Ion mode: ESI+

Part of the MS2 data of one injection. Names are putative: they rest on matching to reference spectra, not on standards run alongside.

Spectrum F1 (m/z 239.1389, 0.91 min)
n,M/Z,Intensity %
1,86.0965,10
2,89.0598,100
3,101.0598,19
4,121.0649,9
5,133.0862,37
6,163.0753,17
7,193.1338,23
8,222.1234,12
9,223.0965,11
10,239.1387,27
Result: Ion C12H19N2O3+, likely [M+H]+ of C12H18N2O3; structure open.
Assigned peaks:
86.0965: C5H12N+
101.0598: C5H9O2+
121.0649: C8H9O+
163.0753: C10H11O2+ loss of C2H8N2O
193.1338: C11H17N2O+ loss of CH2O2
239.1387: C12H19N2O3+ (precursor)

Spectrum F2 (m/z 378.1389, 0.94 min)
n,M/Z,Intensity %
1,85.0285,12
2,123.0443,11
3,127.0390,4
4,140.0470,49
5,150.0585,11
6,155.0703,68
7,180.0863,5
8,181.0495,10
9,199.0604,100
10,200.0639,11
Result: Glucosyringic acid, COc1cc(C(=O)O)cc(OC)c1OC1OC(CO)C(O)C(O)C1O or a close isomer (C15H20O10, [M+NH4]+). Likely class: Tannins.
Candidates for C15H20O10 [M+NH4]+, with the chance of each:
Glucosyringic acid, COc1cc(C(=O)O)cc(OC)c1OC1OC(CO)C(O)C(O)C1O, p=40%
Benzoic acid + 1O, 2MeO, O-Hex, COc1cc(C(=O)OC2OC(CO)C(O)C(O)C2O)cc(OC)c1O, p=12%
not listed, p=48%
Assigned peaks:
85.0285: C4H5O2+
123.0443: C7H7O2+
127.0390: C6H7O3+
140.0470: C7H8O3+•
155.0703: C8H11O3+
180.0863: C6H14NO5+
181.0495: C9H9O4+
199.0604: C9H11O5+

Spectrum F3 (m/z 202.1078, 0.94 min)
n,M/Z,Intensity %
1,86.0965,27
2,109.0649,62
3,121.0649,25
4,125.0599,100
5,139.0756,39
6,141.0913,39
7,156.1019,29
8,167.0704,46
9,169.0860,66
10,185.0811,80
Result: Ion formula C9H16NO4+; adduct and structure open.
Assigned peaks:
109.0649: C7H9O+ loss of C2H7NO3
121.0649: C8H9O+ loss of CH7NO3
125.0599: C7H9O2+ loss of C2H7NO2
139.0756: C8H11O2+ loss of CH5NO2
141.0913: C8H13O2+ loss of CH3NO2
156.1019: C8H14NO2+ loss of CH2O2
167.0704: C9H11O3+ loss of H2O + NH3
185.0811: C9H13O4+ loss of NH3

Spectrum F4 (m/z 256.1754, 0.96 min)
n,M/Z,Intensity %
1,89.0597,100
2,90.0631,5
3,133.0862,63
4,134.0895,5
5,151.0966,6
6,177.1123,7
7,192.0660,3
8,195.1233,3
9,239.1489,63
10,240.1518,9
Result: pentaethylene glycol, OCCOCCOCCOCCOCCO; C10H22O6, [M+NH4]+. No standard was run.
Candidates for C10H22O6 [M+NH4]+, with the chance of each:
pentaethylene glycol, OCCOCCOCCOCCOCCO, p=91%
not listed, p=9%
Assigned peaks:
89.0597: C4H9O2+ (piece *CCOCCO)
133.0862: C6H13O3+ (piece *CCOCCOCCO)
151.0966: C6H15O4+ (piece *OCCOCCOCCO)
177.1123: C8H17O4+ (piece *CCOCCOCCOCCO)
239.1489: C10H23O6+ loss of NH3

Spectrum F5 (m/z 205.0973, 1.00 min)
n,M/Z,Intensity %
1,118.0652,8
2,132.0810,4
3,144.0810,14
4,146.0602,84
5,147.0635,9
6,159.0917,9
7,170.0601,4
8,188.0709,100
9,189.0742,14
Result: Neutral formula C11H12N2O2 ([M+H]+); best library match Tryptophan, SMILES NC(Cc1c[nH]c2ccccc12)C(=O)O. The spectrum does not separate it from O=C(O)CNCc1c[nH]c2ccccc12.
Assigned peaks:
118.0652: C8H8N+ loss of C3H5NO2
132.0810: C9H10N+ loss of C2H3NO2
144.0810: C10H10N+ loss of CH3NO2
146.0602: C9H8NO+ loss of C2H5NO
159.0917: C10H11N2+ loss of CH2O2
170.0601: C11H8NO+ loss of H2O + NH3
188.0709: C11H10NO2+ loss of NH3

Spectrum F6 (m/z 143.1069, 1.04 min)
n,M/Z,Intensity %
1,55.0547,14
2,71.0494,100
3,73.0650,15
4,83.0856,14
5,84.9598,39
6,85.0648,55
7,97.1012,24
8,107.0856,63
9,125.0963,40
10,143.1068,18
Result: Ion C8H15O2+, likely [M+H]+ of C8H14O2; structure open.
Assigned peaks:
55.0547: C4H7+ loss of C4H8O2
71.0494: C4H7O+ loss of C4H8O
73.0650: C4H9O+ loss of C4H6O
83.0856: C6H11+ loss of C2H4O2
85.0648: C5H9O+ loss of C3H6O
97.1012: C7H13+ loss of CH2O2
107.0856: C8H11+ loss of 2 H2O
125.0963: C8H13O+ loss of H2O
143.1068: C8H15O2+ (precursor)

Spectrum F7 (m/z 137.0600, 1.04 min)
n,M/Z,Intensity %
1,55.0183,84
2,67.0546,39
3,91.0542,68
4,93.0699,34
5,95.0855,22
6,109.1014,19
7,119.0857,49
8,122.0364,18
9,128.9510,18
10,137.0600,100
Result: Ion formula C8H9O2+; adduct and structure open.
Candidates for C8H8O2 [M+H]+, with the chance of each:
3-(5-Methyl-2-furyl)prop-2-enal, Cc1ccc(C=CC=O)o1, p=13%
6,7-Dihydro-4(5H)-benzofuranone, O=C1CCCc2occc21, p=5%
5,6-dihydro-3H-2-benzofuran-1-one, O=C1OCC2=CCCC=C12, p=3%
not listed, p=79%
Assigned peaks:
55.0183: C3H3O+ loss of C5H6O
67.0546: C5H7+ loss of C3H2O2
91.0542: C7H7+ loss of CH2O2
93.0699: C7H9+ loss of CO2
122.0364: C7H6O2+•
137.0600: C8H9O2+ (precursor)

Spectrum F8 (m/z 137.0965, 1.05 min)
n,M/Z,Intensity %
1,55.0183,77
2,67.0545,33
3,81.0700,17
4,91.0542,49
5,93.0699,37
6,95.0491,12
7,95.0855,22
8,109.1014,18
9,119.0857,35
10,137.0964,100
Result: Ion formula C9H13O+; adduct and structure open. Possibly formed in the source.
Assigned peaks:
55.0183: C3H3O+ loss of C6H10
67.0545: C5H7+ loss of C4H6O
81.0700: C6H9+ loss of C3H4O
91.0542: C7H7+ loss of C2H6O
93.0699: C7H9+ loss of C2H4O
95.0491: C6H7O+ loss of C3H6
95.0855: C7H11+ loss of C2H2O
109.1014: C8H13+ loss of CO
119.0857: C9H11+ loss of H2O
137.0964: C9H13O+ (precursor)
